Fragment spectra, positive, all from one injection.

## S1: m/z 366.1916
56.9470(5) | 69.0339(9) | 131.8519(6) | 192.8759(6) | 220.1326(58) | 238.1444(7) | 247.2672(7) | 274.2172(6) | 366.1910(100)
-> Composition C19H28NO6+; not identified further. tR 3.0 min.
Fragment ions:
- m/z 366.1910 C19H28NO6+ precursor
- m/z 238.1444 C13H20NO3+
- m/z 220.1326 C13H18NO2+
- m/z 69.0339 C4H5O+

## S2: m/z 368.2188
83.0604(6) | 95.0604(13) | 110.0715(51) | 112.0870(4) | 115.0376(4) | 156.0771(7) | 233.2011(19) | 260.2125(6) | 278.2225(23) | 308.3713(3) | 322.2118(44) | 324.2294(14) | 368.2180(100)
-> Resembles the [M+H]+ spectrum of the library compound (CCCCCCCC(C)NC(Cc1cnc[nH]1)C(=O)O, m/z 282.2176); the precursor differs by +C3H2O3. Formula C18H29N3O5, [M+H]+. The formula is firmer than the structure. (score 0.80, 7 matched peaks). tR 3.5 min.
Fragment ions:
- m/z 368.2180 C18H30N3O5+ precursor
- m/z 322.2118 C17H28N3O3+ loss of CH2O2
- m/z 156.0771 C6H10N3O2+
- m/z 112.0870 C5H10N3+
- m/z 110.0715 C5H8N3+
- m/z 95.0604 C5H7N2+
- m/z 83.0604 C4H7N2+

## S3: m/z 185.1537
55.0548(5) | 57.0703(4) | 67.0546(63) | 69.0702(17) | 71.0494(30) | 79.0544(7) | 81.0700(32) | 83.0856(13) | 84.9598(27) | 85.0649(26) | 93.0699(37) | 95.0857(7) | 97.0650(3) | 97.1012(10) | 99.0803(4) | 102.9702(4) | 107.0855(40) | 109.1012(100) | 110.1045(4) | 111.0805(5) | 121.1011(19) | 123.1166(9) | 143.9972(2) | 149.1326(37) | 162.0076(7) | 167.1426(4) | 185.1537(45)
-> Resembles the [M+H-H2O]+ spectrum of 3-hydroxy-4-decenoic acid (CCCCCC=CC(O)CC(=O)O, m/z 169.1223); the precursor differs by +CH4. Ion formula C11H21O2+. The link is tentative. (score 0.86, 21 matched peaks). tR 4.3 min.
Fragment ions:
- m/z 185.1537 C11H21O2+ precursor
- m/z 167.1426 C11H19O+ loss of H2O
- m/z 149.1326 C11H17+ loss of 2 H2O
- m/z 123.1166 C9H15+ loss of C2H6O2
- m/z 121.1011 C9H13+ loss of C2H8O2
- m/z 111.0805 C7H11O+ loss of C4H10O
- m/z 109.1012 C8H13+ loss of C3H8O2
- m/z 107.0855 C8H11+ loss of C3H10O2
- m/z 99.0803 C6H11O+ loss of C5H10O
- m/z 97.1012 C7H13+ loss of C4H8O2
- m/z 97.0650 C6H9O+ loss of C5H12O
- m/z 95.0857 C7H11+ loss of C4H10O2
- m/z 93.0699 C7H9+ loss of C4H12O2
- m/z 85.0649 C5H9O+
- m/z 83.0856 C6H11+
- m/z 81.0700 C6H9+
- m/z 79.0544 C6H7+
- m/z 71.0494 C4H7O+
- m/z 69.0702 C5H9+
- m/z 67.0546 C5H7+
- m/z 57.0703 C4H9+
- m/z 55.0548 C4H7+

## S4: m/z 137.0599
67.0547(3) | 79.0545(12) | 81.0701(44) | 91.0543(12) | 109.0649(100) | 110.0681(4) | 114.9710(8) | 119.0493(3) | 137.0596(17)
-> Composition C8H9O2+; not identified further. tR 2.8 min.
Fragment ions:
- m/z 137.0596 C8H9O2+ precursor
- m/z 109.0649 C7H9O+ loss of CO
- m/z 91.0543 C7H7+ loss of CH2O2
- m/z 81.0701 C6H9+ loss of C2O2
- m/z 79.0545 C6H7+ loss of C2H2O2

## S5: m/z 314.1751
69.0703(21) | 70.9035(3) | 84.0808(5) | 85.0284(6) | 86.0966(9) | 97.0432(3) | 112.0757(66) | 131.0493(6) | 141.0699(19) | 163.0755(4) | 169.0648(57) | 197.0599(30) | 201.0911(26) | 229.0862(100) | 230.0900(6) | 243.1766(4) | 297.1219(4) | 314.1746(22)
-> Composition C19H24NO3+; not identified further. tR 4.1 min.
Fragment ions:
- m/z 314.1746 C19H24NO3+ precursor
- m/z 229.0862 C14H13O3+ loss of C5H11N
- m/z 201.0911 C13H13O2+
- m/z 197.0599 C13H9O2+
- m/z 169.0648 C12H9O+
- m/z 141.0699 C11H9+
- m/z 131.0493 C9H7O+
- m/z 112.0757 C6H10NO+
- m/z 86.0966 C5H12N+
- m/z 85.0284 C4H5O2+
- m/z 84.0808 C5H10N+
- m/z 69.0703 C5H9+

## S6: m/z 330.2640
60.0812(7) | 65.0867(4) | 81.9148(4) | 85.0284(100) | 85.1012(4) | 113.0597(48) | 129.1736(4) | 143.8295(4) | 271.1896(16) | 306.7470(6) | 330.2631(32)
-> Lipid: CAR 11:0 (C18H35NO4, [M+H]+). The spectrum gives chain length, not branching or attachment site. tR 4.9 min.
Fragment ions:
- m/z 330.2631 C18H36NO4+ precursor
- m/z 271.1896 C15H27O4+ loss of C3H9N
- m/z 113.0597 C6H9O2+
- m/z 85.1012 C6H13+
- m/z 85.0284 C4H5O2+
- m/z 60.0812 C3H10N+

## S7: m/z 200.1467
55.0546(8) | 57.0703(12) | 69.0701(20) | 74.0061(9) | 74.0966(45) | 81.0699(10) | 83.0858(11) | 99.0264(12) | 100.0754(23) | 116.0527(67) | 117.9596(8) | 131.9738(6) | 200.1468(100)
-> Composition C11H22NS+; not identified further. tR 4.4 min.
Structure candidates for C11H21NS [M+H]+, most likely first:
- S=C1CCCCCCCCCCN1 (in silico) 0.06
- 1-isothiocyanatodecane, CCCCCCCCCCN=C=S 0.05
- none of these 0.89
Fragment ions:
- m/z 200.1468 C11H22NS+ precursor
- m/z 116.0527 C5H10NS+ loss of C6H12
- m/z 99.0264 C5H7S+
- m/z 83.0858 C6H11+
- m/z 81.0699 C6H9+
- m/z 74.0966 C4H12N+
- m/z 74.0061 C2H4NS+
- m/z 69.0701 C5H9+
- m/z 57.0703 C4H9+
- m/z 55.0546 C4H7+

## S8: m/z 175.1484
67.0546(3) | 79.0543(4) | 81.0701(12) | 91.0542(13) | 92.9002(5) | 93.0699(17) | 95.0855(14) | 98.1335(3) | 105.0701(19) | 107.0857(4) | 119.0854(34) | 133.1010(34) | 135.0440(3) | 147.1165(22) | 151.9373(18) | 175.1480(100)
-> Composition C13H19+; not identified further. tR 4.7 min.
Fragment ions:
- m/z 175.1480 C13H19+ precursor
- m/z 147.1165 C11H15+ loss of C2H4
- m/z 133.1010 C10H13+ loss of C3H6
- m/z 119.0854 C9H11+ loss of C4H8
- m/z 107.0857 C8H11+ loss of C5H8
- m/z 105.0701 C8H9+ loss of C5H10
- m/z 95.0855 C7H11+ loss of C6H8
- m/z 93.0699 C7H9+ loss of C6H10
- m/z 91.0542 C7H7+ loss of C6H12
- m/z 81.0701 C6H9+ loss of C7H10
- m/z 79.0543 C6H7+ loss of C7H12
- m/z 67.0546 C5H7+

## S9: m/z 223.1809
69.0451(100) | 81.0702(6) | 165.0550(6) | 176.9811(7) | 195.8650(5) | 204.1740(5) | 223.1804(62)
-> C13H23N2O+; most likely C13H22N2O as [M+H]+. No structure assigned. tR 3.5 min.
Structure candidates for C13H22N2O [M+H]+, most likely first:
- 1-imidazol-1-yldecan-1-one, CCCCCCCCCC(=O)n1ccnc1 0.09
- 5-imidazol-1-yl-5-methyl-2-propan-2-ylcyclohexan-1-ol, CC(C)C1CCC(C)(n2ccnc2)CC1O 0.04
- none of these 0.87
Fragment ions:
- m/z 223.1804 C13H23N2O+ precursor
- m/z 81.0702 C6H9+
- m/z 69.0451 C3H5N2+

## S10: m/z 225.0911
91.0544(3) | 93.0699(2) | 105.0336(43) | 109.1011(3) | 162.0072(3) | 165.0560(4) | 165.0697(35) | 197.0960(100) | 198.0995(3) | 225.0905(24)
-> Composition C15H13O2+; not identified further. tR 5.6 min.
Fragment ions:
- m/z 225.0905 C15H13O2+ precursor
- m/z 197.0960 C14H13O+ loss of CO
- m/z 165.0697 C13H9+ loss of C2H4O2
- m/z 105.0336 C7H5O+

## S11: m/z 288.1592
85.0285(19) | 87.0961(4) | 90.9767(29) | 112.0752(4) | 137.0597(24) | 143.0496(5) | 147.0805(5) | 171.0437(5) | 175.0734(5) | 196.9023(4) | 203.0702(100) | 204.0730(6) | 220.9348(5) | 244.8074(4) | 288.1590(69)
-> Composition C17H22NO3+; not identified further. Class: Phenols. tR 3.7 min.
Fragment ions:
- m/z 288.1590 C17H22NO3+ precursor
- m/z 203.0702 C12H11O3+ loss of C5H11N
- m/z 171.0437 C11H7O2+
- m/z 147.0805 C10H11O+
- m/z 143.0496 C10H7O+
- m/z 137.0597 C8H9O2+
- m/z 112.0752 C6H10NO+
- m/z 85.0285 C4H5O2+

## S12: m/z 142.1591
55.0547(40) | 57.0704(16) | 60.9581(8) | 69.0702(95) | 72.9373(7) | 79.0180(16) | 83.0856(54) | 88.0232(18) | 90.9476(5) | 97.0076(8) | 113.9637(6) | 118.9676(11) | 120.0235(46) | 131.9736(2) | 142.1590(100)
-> Composition C9H20N+; not identified further. tR 4.4 min.
Fragment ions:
- m/z 142.1590 C9H20N+ precursor
- m/z 83.0856 C6H11+ loss of C3H9N
- m/z 69.0702 C5H9+ loss of C4H11N
- m/z 57.0704 C4H9+ loss of C5H11N
- m/z 55.0547 C4H7+ loss of C5H13N

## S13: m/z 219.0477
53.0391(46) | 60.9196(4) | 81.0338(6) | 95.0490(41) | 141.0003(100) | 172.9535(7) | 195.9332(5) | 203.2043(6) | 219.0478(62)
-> Composition C12H11O2S+; not identified further. Class: Benzene and substituted derivatives. tR 4.7 min.
Fragment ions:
- m/z 219.0478 C12H11O2S+ precursor
- m/z 141.0003 C6H5O2S+ loss of C6H6
- m/z 95.0490 C6H7O+
- m/z 81.0338 C5H5O+
- m/z 53.0391 C4H5+

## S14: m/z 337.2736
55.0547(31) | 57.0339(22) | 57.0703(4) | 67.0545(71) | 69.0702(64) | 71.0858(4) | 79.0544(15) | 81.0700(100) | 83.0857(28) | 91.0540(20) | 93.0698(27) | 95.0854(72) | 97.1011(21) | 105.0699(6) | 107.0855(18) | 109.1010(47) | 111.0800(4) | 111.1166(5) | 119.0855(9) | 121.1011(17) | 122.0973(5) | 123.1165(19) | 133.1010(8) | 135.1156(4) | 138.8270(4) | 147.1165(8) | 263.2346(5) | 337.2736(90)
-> Composition C21H37O3+; not identified further. tR 5.9 min.
Fragment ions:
- m/z 337.2736 C21H37O3+ precursor
- m/z 147.1165 C11H15+
- m/z 133.1010 C10H13+
- m/z 123.1165 C9H15+
- m/z 121.1011 C9H13+
- m/z 119.0855 C9H11+
- m/z 111.1166 C8H15+
- m/z 111.0800 C7H11O+
- m/z 109.1010 C8H13+
- m/z 107.0855 C8H11+
- m/z 105.0699 C8H9+
- m/z 97.1011 C7H13+
- m/z 95.0854 C7H11+
- m/z 93.0698 C7H9+
- m/z 91.0540 C7H7+
- m/z 83.0857 C6H11+
- m/z 81.0700 C6H9+
- m/z 79.0544 C6H7+
- m/z 71.0858 C5H11+
- m/z 69.0702 C5H9+
- m/z 67.0545 C5H7+
- m/z 57.0703 C4H9+
- m/z 57.0339 C3H5O+
- m/z 55.0547 C4H7+

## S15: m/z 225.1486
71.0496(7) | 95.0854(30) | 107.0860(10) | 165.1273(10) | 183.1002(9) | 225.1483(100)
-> Composition C13H21O3+; not identified further. tR 3.8 min.
Structure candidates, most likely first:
- COC1(C)CCC2C(C)CCCC2(C=O)OO1 as [M+H-H2O]+ 0.07
- CC(=O)OC12CC3CCC1C(O)(C3)C(C)C2 as [M+H]+ 0.05
- (5,5,8-trimethyl-7-oxo-2-bicyclo[2.2.2]octanyl) acetate, CC(=O)OC1CC2C(C)C(=O)C1CC2(C)C as [M+H]+ 0.05
- none of these 0.83
Fragment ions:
- m/z 225.1483 C13H21O3+ precursor
- m/z 165.1273 C11H17O+ loss of C2H4O2
- m/z 107.0860 C8H11+
- m/z 95.0854 C7H11+
- m/z 71.0496 C4H7O+

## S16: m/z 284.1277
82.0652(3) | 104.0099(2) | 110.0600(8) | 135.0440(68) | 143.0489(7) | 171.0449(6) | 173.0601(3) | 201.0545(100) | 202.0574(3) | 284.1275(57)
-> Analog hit: Piperine | O=C(C=CC=Cc1ccc2c(c1)OCO2)N1CCCCC1 | [M+H]+ | delta -2.0157 | -H2. Likely C17H17NO3, observed as [M+H]+. The scaffold is a hypothesis. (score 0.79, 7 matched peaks). tR 5.6 min.
Fragment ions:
- m/z 284.1275 C17H18NO3+ precursor
- m/z 201.0545 C12H9O3+ loss of C5H9N
- m/z 173.0601 C11H9O2+
- m/z 171.0449 C11H7O2+
- m/z 143.0489 C10H7O+
- m/z 135.0440 C8H7O2+
- m/z 110.0600 C6H8NO+
- m/z 82.0652 C5H8N+

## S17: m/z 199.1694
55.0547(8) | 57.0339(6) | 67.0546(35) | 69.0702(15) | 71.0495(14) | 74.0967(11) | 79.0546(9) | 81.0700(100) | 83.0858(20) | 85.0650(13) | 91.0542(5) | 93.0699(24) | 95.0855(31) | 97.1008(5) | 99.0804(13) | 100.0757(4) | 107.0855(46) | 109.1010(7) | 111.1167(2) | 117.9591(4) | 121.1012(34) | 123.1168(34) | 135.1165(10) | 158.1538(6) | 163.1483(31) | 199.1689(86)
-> Composition C12H23O2+; not identified further. tR 4.9 min.
Fragment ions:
- m/z 199.1689 C12H23O2+ precursor
- m/z 163.1483 C12H19+ loss of 2 H2O
- m/z 135.1165 C10H15+ loss of C2H8O2
- m/z 123.1168 C9H15+ loss of C3H8O2
- m/z 121.1012 C9H13+ loss of C3H10O2
- m/z 109.1010 C8H13+ loss of C4H10O2
- m/z 107.0855 C8H11+ loss of C4H12O2
- m/z 99.0804 C6H11O+
- m/z 97.1008 C7H13+
- m/z 95.0855 C7H11+
- m/z 93.0699 C7H9+
- m/z 91.0542 C7H7+
- m/z 85.0650 C5H9O+
- m/z 83.0858 C6H11+
- m/z 81.0700 C6H9+
- m/z 79.0546 C6H7+
- m/z 71.0495 C4H7O+
- m/z 69.0702 C5H9+
- m/z 67.0546 C5H7+
- m/z 57.0339 C3H5O+
- m/z 55.0547 C4H7+

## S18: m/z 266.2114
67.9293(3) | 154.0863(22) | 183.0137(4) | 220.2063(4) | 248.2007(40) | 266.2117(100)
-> Composition C16H28NO2+; not identified further. tR 4.5 min.
Fragment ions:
- m/z 266.2117 C16H28NO2+ precursor
- m/z 248.2007 C16H26NO+ loss of H2O
- m/z 220.2063 C15H26N+ loss of CH2O2
- m/z 154.0863 C8H12NO2+

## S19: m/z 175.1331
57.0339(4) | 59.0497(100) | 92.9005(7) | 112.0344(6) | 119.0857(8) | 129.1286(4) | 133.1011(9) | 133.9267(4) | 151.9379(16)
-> C9H19O3+; most likely C9H18O3 as [M+H]+. No structure assigned. tR 2.9 min.
Structure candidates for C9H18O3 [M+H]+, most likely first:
- 2,4,6-Triethyl-1,3,5-trioxane, CCC1OC(CC)OC(CC)O1 0.36
- none of these 0.64
Fragment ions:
- m/z 59.0497 C3H7O+

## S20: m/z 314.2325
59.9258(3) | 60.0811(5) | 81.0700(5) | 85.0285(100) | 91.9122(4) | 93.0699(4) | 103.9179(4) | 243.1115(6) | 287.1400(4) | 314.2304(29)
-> Composition C17H32NO4+; not identified further. Class: Fatty Acyls. tR 4.3 min.
Fragment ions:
- m/z 314.2304 C17H32NO4+ precursor
- m/z 93.0699 C7H9+
- m/z 85.0285 C4H5O2+
- m/z 81.0700 C6H9+
- m/z 60.0811 C3H10N+

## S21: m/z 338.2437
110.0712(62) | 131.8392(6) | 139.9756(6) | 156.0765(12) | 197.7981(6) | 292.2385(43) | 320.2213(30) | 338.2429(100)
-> C18H32N3O3+; most likely C18H31N3O3 as [M+H]+. No structure assigned. Class: Carboxylic acids and derivatives. tR 3.7 min.
Structure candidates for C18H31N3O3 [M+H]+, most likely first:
- 2-(dodecanoylamino)-3-(1H-imidazol-5-yl)propanoic acid, CCCCCCCCCCCC(=O)NC(Cc1cnc[nH]1)C(=O)O 0.26
- none of these 0.74
Fragment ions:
- m/z 338.2429 C18H32N3O3+ precursor
- m/z 292.2385 C17H30N3O+ loss of CH2O2
- m/z 156.0765 C6H10N3O2+
- m/z 110.0712 C5H8N3+

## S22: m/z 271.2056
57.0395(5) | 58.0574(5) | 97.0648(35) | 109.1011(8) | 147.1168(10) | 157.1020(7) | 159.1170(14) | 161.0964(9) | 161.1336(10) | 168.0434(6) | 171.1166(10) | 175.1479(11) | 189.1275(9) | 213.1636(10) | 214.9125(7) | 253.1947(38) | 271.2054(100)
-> Composition C19H27O+; not identified further. Class: Steroids and steroid derivatives. tR 4.2 min.
Fragment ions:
- m/z 271.2054 C19H27O+ precursor
- m/z 253.1947 C19H25+ loss of H2O
- m/z 213.1636 C16H21+ loss of C3H6O
- m/z 189.1275 C13H17O+ loss of C6H10
- m/z 175.1479 C13H19+ loss of C6H8O
- m/z 171.1166 C13H15+
- m/z 161.0964 C11H13O+
- m/z 159.1170 C12H15+
- m/z 157.1020 C12H13+
- m/z 147.1168 C11H15+
- m/z 109.1011 C8H13+
- m/z 97.0648 C6H9O+

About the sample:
Organism or sample type: Homo sapiens
Mass spectrometer: Q Exactive
Study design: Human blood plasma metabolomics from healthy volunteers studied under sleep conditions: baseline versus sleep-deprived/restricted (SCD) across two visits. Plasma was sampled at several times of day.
Run details: extract: methanol-water (4:1); clinical group: sleep deprivation; material: blood plasma; time: Visit2; method: C18 positive mode Q Exactive; sampling clock time: 5:20
Project: ONR Primary - Human-Plasma
Repository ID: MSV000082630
